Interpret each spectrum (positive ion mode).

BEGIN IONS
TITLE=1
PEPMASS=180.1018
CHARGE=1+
55.0182 78 C3H3O+
67.0180 86 C4H3O+
67.0544 41 C5H7+
83.0128 208 C4H3O2+
83.0492 53 C5H7O+
84.0444 57 C4H6NO+
86.0964 102
93.0699 119 C7H9+
95.0492 42 C6H7O+
95.0855 70 C7H11+
96.0444 252 C5H6NO+
97.0284 249 C5H5O2+
97.0648 100 C6H9O+
107.0856 104 C8H11+
110.0601 46 C6H8NO+
110.0965 89 C7H12N+
111.0805 143 C7H11O+
115.0390 172
121.0648 100 C8H9O+
123.0316 43
124.0394 664 C6H6NO2+
125.0233 199
125.0597 66 C7H9O2+
125.0961 49 C8H13O+
134.0966 46 C9H12N+
135.0805 162 C9H11O+
137.0836 52
138.0553 57 C7H8NO2+
138.0914 640 C8H12NO+
139.0390 125
139.0754 161 C8H11O2+
152.1070 267 C9H14NO+
153.0910 209 C9H13O2+
162.0913 191 C10H12NO+
163.0753 297 C10H11O2+
180.1019 999 C10H14NO2+ precursor
END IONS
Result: Ion formula probably C10H14NO2+. Observed at 234 s.

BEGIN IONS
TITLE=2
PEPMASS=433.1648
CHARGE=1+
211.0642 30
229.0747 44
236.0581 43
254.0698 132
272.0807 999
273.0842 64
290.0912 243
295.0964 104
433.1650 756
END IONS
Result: No confident match or formula. Observed at 236 s.

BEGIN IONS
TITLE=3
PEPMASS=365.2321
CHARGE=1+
81.0699 90 C6H9+
95.0492 204 C6H7O+
95.0855 93 C7H11+
105.0699 107 C8H9+
107.0856 88 C8H11+
109.1013 279 C8H13+
119.0856 265 C9H11+
121.1012 328 C9H13+
123.0441 367 C7H7O2+
127.1118 98 C8H15O+
133.1013 138 C10H13+
141.0547 300 C7H9O3+
145.1013 173 C11H13+
147.1169 230 C11H15+
159.1167 68 C12H15+
185.0965 64 C13H13O+
187.1483 202 C14H19+
189.1639 641 C14H21+
201.1638 84 C15H21+
203.1068 91 C13H15O2+
207.1744 96 C14H23O+
213.1271 60
221.1172 244 C13H17O3+
225.1274 120
231.1382 83 C15H19O2+
243.1382 153
249.1484 130 C15H21O3+
261.1487 61 C16H21O3+
283.2050 64 C20H27O+
293.1904 121 C21H25O+
311.2006 292 C21H27O2+
329.2111 999 C21H29O3+
330.2141 146
347.2215 668 C21H31O4+
348.2246 92
365.2328 99 C21H33O5+ precursor
END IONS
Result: Composition C21H33O5+; not identified further. Observed at 236 s.

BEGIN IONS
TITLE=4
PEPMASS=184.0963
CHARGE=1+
67.0543 23 C5H7+
72.0808 35 C4H10N+
79.0542 17 C6H7+
81.0699 82 C6H9+
83.0491 19 C5H7O+
93.0698 30 C7H9+
97.0283 12
97.0648 36 C6H9O+
100.0393 13
100.0756 17 C5H10NO+
107.0491 12
111.0804 26 C7H11O+
121.0648 34 C8H9O+
121.1011 88
123.1168 27
124.0757 25 C7H10NO+
125.0234 22 C6H5O3+
125.0597 286 C7H9O2+
126.0631 13
138.0911 13
139.0753 386 C8H11O2+
140.0787 19
141.0545 14
142.0498 66 C6H8NO3+
142.0863 37 C7H12NO2+
149.0960 20
157.0859 53 C8H13O3+
166.0861 113 C9H12NO2+
167.0702 222 C9H11O3+
167.1065 58
168.0733 14
184.0967 999 C9H14NO3+ precursor
END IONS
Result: Ion C9H14NO3+, likely [M+H]+ of C9H13NO3; structure open. Observed at 237 s.
Chance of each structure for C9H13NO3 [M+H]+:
- 3-Aipta, CC(=O)C1=C(O)C(C(C)C)NC1=O (0.15)
- something else (0.85)

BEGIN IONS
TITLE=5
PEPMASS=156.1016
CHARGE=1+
55.0182 23 C3H3O+
55.0546 39 C4H7+
57.0338 43 C3H5O+
57.0702 45 C4H9+
58.0655 55 C3H8N+
67.0544 18 C5H7+
69.0700 87 C5H9+
71.0128 15 C3H3O2+
72.0445 12 C3H6NO+
72.0809 14 C4H10N+
83.0128 150 C4H3O2+
83.0856 181 C6H11+
84.0809 27 C5H10N+
85.1012 26 C6H13+
86.0965 147 C5H12N+
93.0699 50 C7H9+
95.0129 14
95.0856 25 C7H11+
97.0285 172 C5H5O2+
97.0649 21 C6H9O+
100.0394 144 C4H6NO2+
109.0285 51
109.1013 14
110.0318 32
111.0805 161 C7H11O+
121.0649 14 C8H9O+
126.0550 31 C6H8NO2+
127.0391 51
128.0424 30
128.1070 220 C7H14NO+
137.0234 68
138.0269 62
138.0913 19 C8H12NO+
139.0391 16
139.0754 110 C8H11O2+
156.1020 999 C8H14NO2+ precursor
END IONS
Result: Ion C8H14NO2+, likely [M+H]+ of C8H13NO2; structure open. Observed at 239 s.
Chance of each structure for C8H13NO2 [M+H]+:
- Bemegride, CCC1(C)CC(=O)NC(=O)C1 (0.09)
- 3-hydroxy-2-(2-methylpropyl)-1,2-dihydropyrrol-5-one, CC(C)CC1NC(=O)C=C1O (0.09)
- 3-butan-2-ylpyrrolidine-2,5-dione, CCC(C)C1CC(=O)NC1=O (0.09)
- something else (0.73)

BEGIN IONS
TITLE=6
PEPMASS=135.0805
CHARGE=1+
53.0389 29 C4H5+
55.0183 77 C3H3O+
65.0387 47 C5H5+
67.0544 47 C5H7+
69.0336 34 C4H5O+
69.0701 69 C5H9+
79.0543 598 C6H7+
80.0495 80
80.0577 37
81.0700 20
91.0543 563 C7H7+
93.0700 342 C7H9+
94.0653 69
95.0492 72 C6H7O+
105.0701 171 C8H9+
106.0653 91
107.0492 198 C7H7O+
107.0856 518 C8H11+
108.0445 199
108.0809 57
108.0890 34
109.0650 79 C7H9O+
115.0541 66
117.0699 122 C9H9+
118.0656 62
118.0726 20
119.0493 35 C8H7O+
119.0604 20
135.0815 999 C9H11O+ precursor
END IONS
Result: Composition C9H11O+; not identified further. Observed at 241 s.

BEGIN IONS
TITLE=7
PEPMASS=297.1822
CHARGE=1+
55.0546 26 C4H7+
71.0856 13
72.0809 350 C4H10N+
81.0700 20 C6H9+
82.0652 15
86.0965 32 C5H12N+
95.0856 18 C7H11+
109.1012 18 C8H13+
129.0547 24 C6H9O3+
130.0579 15
136.1121 24 C9H14N+
138.0915 15
138.1278 55 C9H16N+
142.0864 17
147.1168 18 C11H15+
148.1206 16
150.0910 14
152.1071 18 C9H14NO+
156.1019 26 C8H14NO2+
180.1019 45 C10H14NO2+
181.0860 13
184.0970 20 C9H14NO3+
194.1048 14
198.1128 18 C10H16NO3+
206.1541 203 C13H20NO+
207.1574 17
240.1095 18
251.1755 440 C14H23N2O2+
252.1594 122 C14H22NO3+
252.1797 24
256.2643 22
269.1862 65 C14H25N2O3+
279.1583 19
279.2321 18
280.1545 16
297.1811 999 C15H25N2O4+ precursor
END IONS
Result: Composition C15H25N2O4+; not identified further. Observed at 242 s.

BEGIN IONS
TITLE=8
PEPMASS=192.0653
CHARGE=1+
174.0550 810 C10H8NO2+
175.0583 46
192.0653 999 C10H10NO3+ precursor
END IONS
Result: Composition C10H10NO3+; not identified further. Observed at 242 s.

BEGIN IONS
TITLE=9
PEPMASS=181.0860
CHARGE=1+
55.0182 100 C3H3O+
57.0702 54 C4H9+
67.0180 57 C4H3O+
83.0128 213 C4H3O2+
83.0492 68 C5H7O+
86.0965 64
93.0699 133 C7H9+
95.0492 93 C6H7O+
95.0856 55 C7H11+
96.0445 123
97.0285 326 C5H5O2+
97.0649 128 C6H9O+
107.0856 98 C8H11+
110.0966 42
111.0805 177 C7H11O+
115.0390 223 C5H7O3+
120.0445 40
121.0285 55 C7H5O2+
121.0649 106 C8H9O+
124.0395 273
125.0234 262 C6H5O3+
125.0598 64 C7H9O2+
125.0962 64 C8H13O+
135.0806 189 C9H11O+
138.0552 115
138.0915 278
139.0391 287 C7H7O3+
139.0754 220 C8H11O2+
139.0940 48
152.1071 121
153.0911 256 C9H13O2+
157.0578 43
162.0914 90
163.0754 412 C10H11O2+
164.0687 47
181.0860 999 C10H13O3+ precursor
END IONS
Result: The ion is best explained as C10H13O3+. Observed at 242 s.

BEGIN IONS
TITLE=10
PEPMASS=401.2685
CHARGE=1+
67.0544 263 C5H7+
81.0700 687 C6H9+
93.0700 667 C7H9+
95.0856 999 C7H11+
105.0700 396 C8H9+
107.0856 712 C8H11+
109.1013 720 C8H13+
119.0857 490 C9H11+
121.1013 580 C9H13+
123.0805 352 C8H11O+
123.1168 176 C9H15+
131.0857 172 C10H11+
133.1013 541 C10H13+
135.1169 434 C10H15+
145.1013 380 C11H13+
147.1169 414 C11H15+
149.0962 235 C10H13O+
149.1325 185 C11H17+
151.0754 395 C9H11O2+
157.1014 308 C12H13+
159.1169 519 C12H15+
161.1325 333 C12H17+
171.1167 229 C13H15+
173.1326 326 C13H17+
175.1120 188 C12H15O+
177.0911 185 C11H13O2+
185.1328 186 C14H17+
187.1483 208 C14H19+
199.1483 229 C15H19+
201.1276 183 C14H17O+
201.1639 216 C15H21+
213.1637 253 C16H21+
231.1382 198 C15H19O2+
365.2474 516 C25H33O2+
383.2584 611 C25H35O3+
401.2688 819 C25H37O4+ precursor
END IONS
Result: Composition C25H37O4+; not identified further. Observed at 242 s.

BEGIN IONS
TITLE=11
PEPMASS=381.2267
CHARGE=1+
81.0700 380 C6H9+
93.0700 221 C7H9+
95.0492 354 C6H7O+
95.0856 399 C7H11+
105.0699 240 C8H9+
107.0856 373 C8H11+
109.1014 360 C8H13+
119.0857 380 C9H11+
121.1013 696 C9H13+
123.0442 908 C7H7O2+
123.0805 260 C8H11O+
125.0962 260 C8H13O+
133.1013 343 C10H13+
141.0547 451 C7H9O3+
141.0911 238 C8H13O2+
145.1013 711 C11H13+
147.1170 650 C11H15+
159.1169 390 C12H15+
185.1324 245 C14H17+
187.1483 759 C14H19+
203.1068 248 C13H15O2+
203.1433 208 C14H19O+
205.1589 489 C14H21O+
213.1279 212
221.1165 527 C13H17O3+
231.1380 246 C15H19O2+
243.1382 259
249.1474 205
287.1643 265 C18H23O3+
305.1752 263 C18H25O4+
309.1851 350 C21H25O2+
327.1957 980 C21H27O3+
345.2061 999 C21H29O4+
363.0503 229
363.2170 925 C21H31O5+
381.2258 700 C21H33O6+ precursor
END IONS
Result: Composition C21H33O6+; not identified further. Likely class: Prenol lipids. Observed at 243 s.

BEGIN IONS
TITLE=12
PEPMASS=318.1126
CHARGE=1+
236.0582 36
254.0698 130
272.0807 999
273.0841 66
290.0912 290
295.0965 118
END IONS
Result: Unknown. Observed at 244 s.

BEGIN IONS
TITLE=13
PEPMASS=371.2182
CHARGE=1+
55.0546 139 C4H7+
57.0702 202 C4H9+
69.0701 86 C5H9+
71.0857 231 C5H11+
72.0809 131 C4H10N+
73.0285 73 C3H5O2+
81.0700 78 C6H9+
83.0494 75 C5H7O+
86.0965 365 C5H12N+
90.0550 163 C3H8NO2+
95.0856 107 C7H11+
97.1013 442 C7H13+
101.0599 430 C5H9O2+
111.0442 405 C6H7O2+
115.0868 79 C5H11N2O+
123.0806 218 C8H11O+
125.0961 150 C8H13O+
129.0547 722 C6H9O3+
142.0864 118 C7H12NO2+
147.0653 999 C6H11O4+
153.0548 157 C8H9O3+
161.0922 165 C6H13N2O3+
165.1276 163 C11H17O+
167.1434 115 C11H19O+
174.1492 102 C9H20NO2+
186.0761 100 C8H12NO4+
193.0476 74
195.1139 101
213.1247 123
240.1360 88
241.1187 122 C11H17N2O4+
266.1753 204 C15H24NO3+
282.1696 146 C15H24NO4+
300.1808 245 C15H26NO5+
353.2110 82
371.2218 440 C18H31N2O6+ precursor
END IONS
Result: Ion formula probably C18H31N2O6+. Another ion of the same compound would help confirm this. Observed at 245 s.

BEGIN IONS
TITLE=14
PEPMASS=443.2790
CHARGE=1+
85.0648 86 C5H9O+
95.0492 54 C6H7O+
95.0855 57 C7H11+
107.0855 41 C8H11+
109.0649 50 C7H9O+
113.0597 60 C6H9O2+
119.0857 42 C9H11+
121.0648 98 C8H9O+
123.0805 91 C8H11O+
135.0804 35
137.0962 79 C9H13O+
161.0962 38
165.0910 69 C10H13O2+
171.1168 36
173.0962 39
179.1067 70 C11H15O2+
209.1327 50 C16H17+
227.1433 80 C16H19O+
247.1487 60
265.1596 81 C19H21O+
277.1949 37
283.1702 63 C19H23O2+
293.1892 49 C21H25O+
295.2057 44 C21H27O+
301.1794 47 C19H25O3+
311.2006 138 C21H27O2+
329.2113 81 C21H29O3+
349.2157 45 C24H29O2+
357.2056 56 C22H29O4+
389.2475 101 C27H33O2+
407.2578 281 C27H35O3+
408.2611 54
424.2566 44
425.2684 999 C27H37O4+
426.2720 194
443.2789 495 C27H39O5+ precursor
END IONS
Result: Composition C27H39O5+; not identified further. Observed at 248 s.

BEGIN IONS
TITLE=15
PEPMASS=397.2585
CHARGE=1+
95.0492 451 C6H7O+
95.0855 131 C7H11+
107.0856 118 C8H11+
109.1012 244 C8H13+
119.0857 211 C9H11+
121.1012 385 C9H13+
123.0441 897 C7H7O2+
125.0598 170 C7H9O2+
125.0962 126 C8H13O+
133.1013 166 C10H13+
145.1012 216 C11H13+
147.1168 229 C11H15+
155.0703 477 C8H11O3+
187.1483 349 C14H19+
189.1639 754 C14H21+
201.1640 108 C15H21+
203.1068 159 C13H15O2+
203.1435 114 C14H19O+
205.1585 104 C14H21O+
207.1746 106 C14H23O+
225.1275 196
231.1380 141
235.1326 264 C14H19O3+
243.1377 149
263.1639 215 C16H23O3+
283.2058 130 C20H27O+
293.1900 192 C21H25O+
311.2005 364 C21H27O2+
325.2166 109 C22H29O2+
329.2110 176 C21H29O3+
343.2267 999 C22H31O3+
344.2300 161
361.2375 834 C22H33O4+
362.2407 131
379.2483 365 C22H35O5+
397.2586 161 C22H37O6+ precursor
END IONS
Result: Composition C22H37O6+; not identified further. Likely class: Prenol lipids. Observed at 248 s.

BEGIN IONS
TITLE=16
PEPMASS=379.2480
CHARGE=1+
81.0699 132 C6H9+
95.0492 485 C6H7O+
95.0855 149 C7H11+
107.0856 145 C8H11+
109.1012 211 C8H13+
119.0856 204 C9H11+
121.1013 416 C9H13+
123.0441 999 C7H7O2+
125.0598 151 C7H9O2+
125.0962 123 C8H13O+
133.1013 166 C10H13+
145.1012 226 C11H13+
147.1169 260 C11H15+
155.0703 411 C8H11O3+
159.1169 111 C12H15+
175.1118 115 C12H15O+
187.1483 309 C14H19+
189.1639 523 C14H21+
201.1640 117 C15H21+
203.1068 183 C13H15O2+
203.1431 139 C14H19O+
205.1589 118 C14H21O+
213.1278 107
225.1277 159
231.1382 142 C15H19O2+
235.1326 282 C14H19O3+
243.1379 130
263.1643 191 C16H23O3+
293.1903 132 C21H25O+
311.2004 313 C21H27O2+
329.2111 164 C21H29O3+
343.1894 140
343.2272 622 C22H31O3+
344.2308 94
361.2378 646 C22H33O4+
379.2493 400 C22H35O5+ precursor
END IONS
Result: Composition C22H35O5+; not identified further. Likely class: Prenol lipids. May be an in-source fragment of scan 15. Observed at 248 s.

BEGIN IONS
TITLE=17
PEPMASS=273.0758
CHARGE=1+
199.0754 45 C13H11O2+
203.0702 15 C12H11O3+
217.0859 15 C13H13O3+
227.0703 117 C14H11O3+
231.0651 22 C13H11O4+
241.0493 11
245.0809 90 C14H13O4+
255.0652 340 C15H11O4+
256.0687 31
258.0523 14
273.0757 999 C15H13O5+ precursor
END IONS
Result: Composition C15H13O5+; not identified further. Observed at 249 s.

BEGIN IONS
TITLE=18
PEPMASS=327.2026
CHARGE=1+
58.0654 999 C3H8N+
86.0964 97 C5H12N+
100.0393 41 C4H6NO2+
115.0866 36
129.0658 61 C5H9N2O2+
171.1492 208 C9H19N2O+
196.1447 45 C10H18N3O+
199.1442 211 C10H19N2O2+
210.1602 79 C11H20N3O+
214.1187 625 C9H16N3O3+
215.1221 36
224.1394 208 C11H18N3O2+
238.1551 295 C12H20N3O2+
242.1500 68 C11H20N3O3+
270.1813 59 C13H24N3O3+
327.2037 212 C15H27N4O4+ precursor
END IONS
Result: Ion C15H27N4O4+, likely [M+H]+ of C15H26N4O4; structure open. Likely class: Carboxylic acids and derivatives. Observed at 249 s.

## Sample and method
Source: Alternaria
MS platform: Q Exactive
Sample: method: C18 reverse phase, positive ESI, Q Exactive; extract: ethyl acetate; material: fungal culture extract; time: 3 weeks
Data set: Chemical and Genetic Fungal Diversity
Tags: LCMS, ALTERNARIA
Repository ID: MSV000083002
